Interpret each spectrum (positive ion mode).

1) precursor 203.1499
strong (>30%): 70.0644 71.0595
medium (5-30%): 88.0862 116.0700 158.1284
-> Composition C8H19N4O2+; not identified further. Class: Carboxylic acids and derivatives. Estimated probability 0.92. Elutes at 466 s.
Possible structures for C8H18N4O2 [M+H]+ (probability): Symmetric dimethylarginine, CN=C(NC)NCCCC(N)C(=O)O (0.16) | N,N-dimethylarginine, [H]N=C(NCCCC(N)C(=O)O)N(C)C (0.04) | not listed (0.80)
Annotated peaks: 70.0644 = C4H8N+ | 71.0595 = C3H7N2+ | 88.0862 = C3H10N3+ | 116.0700 = C5H10NO2+ | 158.1284 = C7H16N3O+

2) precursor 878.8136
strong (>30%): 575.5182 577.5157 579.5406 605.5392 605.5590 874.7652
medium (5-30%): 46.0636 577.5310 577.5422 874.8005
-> Composition C55H108NO6+; not identified further. Estimated probability 0.98. Elutes at 587 s.
Annotated peaks: 575.5182 = C34H71O6+ | 577.5157 = C37H69O4+

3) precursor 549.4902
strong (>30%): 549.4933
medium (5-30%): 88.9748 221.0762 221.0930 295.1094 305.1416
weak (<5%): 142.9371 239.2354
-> No annotation. Elutes at 599 s.

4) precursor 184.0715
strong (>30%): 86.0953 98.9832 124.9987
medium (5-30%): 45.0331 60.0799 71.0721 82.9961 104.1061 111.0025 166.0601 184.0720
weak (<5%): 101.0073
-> Composition C5H15NO4P+; not identified further. Estimated probability 1.00. Elutes at 458 s.
Annotated peaks: 45.0331 = C2H5O+ | 60.0799 = C3H10N+ | 86.0953 = C5H12N+ | 98.9832 = H4O4P+ | 104.1061 = C5H14NO+ | 124.9987 = C2H6O4P+ | 166.0601 = C5H13NO3P+ | 184.0720 = precursor

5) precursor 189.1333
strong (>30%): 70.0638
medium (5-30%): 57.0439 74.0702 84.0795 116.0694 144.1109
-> Likely formula C7H16N4O2 ([M+H]+, ion C7H17N4O2+). Estimated probability 1.00. Elutes at 481 s.
Possible structures for C7H16N4O2 [M+H]+ (probability): N(5)-methyl-arginine, CN(CCCC(N)C(=O)O)C(=N)N (0.11) | not listed (0.89)
Annotated peaks: 57.0439 = C2H5N2+ | 70.0638 = C4H8N+ | 84.0795 = C5H10N+ | 116.0694 = C5H10NO2+ | 144.1109 = C6H14N3O+

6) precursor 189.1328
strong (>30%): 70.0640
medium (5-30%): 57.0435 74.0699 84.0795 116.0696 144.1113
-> Likely formula C7H16N4O2 ([M+H]+, ion C7H17N4O2+). Class: Carboxylic acids and derivatives. Estimated probability 1.00. Elutes at 480 s.
Possible structures for C7H16N4O2 [M+H]+ (probability): N(5)-methyl-arginine, CN(CCCC(N)C(=O)O)C(=N)N (0.11) | not listed (0.89)
Annotated peaks: 57.0435 = C2H5N2+ | 70.0640 = C4H8N+ | 84.0795 = C5H10N+ | 116.0696 = C5H10NO2+ | 144.1113 = C6H14N3O+

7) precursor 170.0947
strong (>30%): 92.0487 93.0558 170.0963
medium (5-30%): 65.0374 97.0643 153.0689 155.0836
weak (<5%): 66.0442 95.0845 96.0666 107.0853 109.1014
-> Composition C12H12N+; not identified further. Class: Benzene and substituted derivatives. Estimated probability 1.00. Elutes at 607 s.
Annotated peaks: 65.0374 = C5H5+ | 92.0487 = C6H6N+ | 153.0689 = C12H9+ | 170.0963 = precursor

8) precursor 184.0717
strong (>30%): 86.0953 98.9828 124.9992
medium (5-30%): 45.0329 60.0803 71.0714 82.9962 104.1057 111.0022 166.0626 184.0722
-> Composition C5H15NO4P+; not identified further. Estimated probability 1.00. Elutes at 456 s.
Annotated peaks: 45.0329 = C2H5O+ | 60.0803 = C3H10N+ | 86.0953 = C5H12N+ | 98.9828 = H4O4P+ | 104.1057 = C5H14NO+ | 124.9992 = C2H6O4P+ | 166.0626 = C5H13NO3P+ | 184.0722 = precursor

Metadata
Study design: Metabolites in vinegar were profiled by UPLC-QTOF-MS.
Preparation in this study: UPLC-QTOF-MS of vinegar, positive mode.
Run details: run type: pooled QC; method: positive mode UPLC-QTOF
Data set: Analysis of metabolites in vinegar using UPLC-Qtof-MS
Accession: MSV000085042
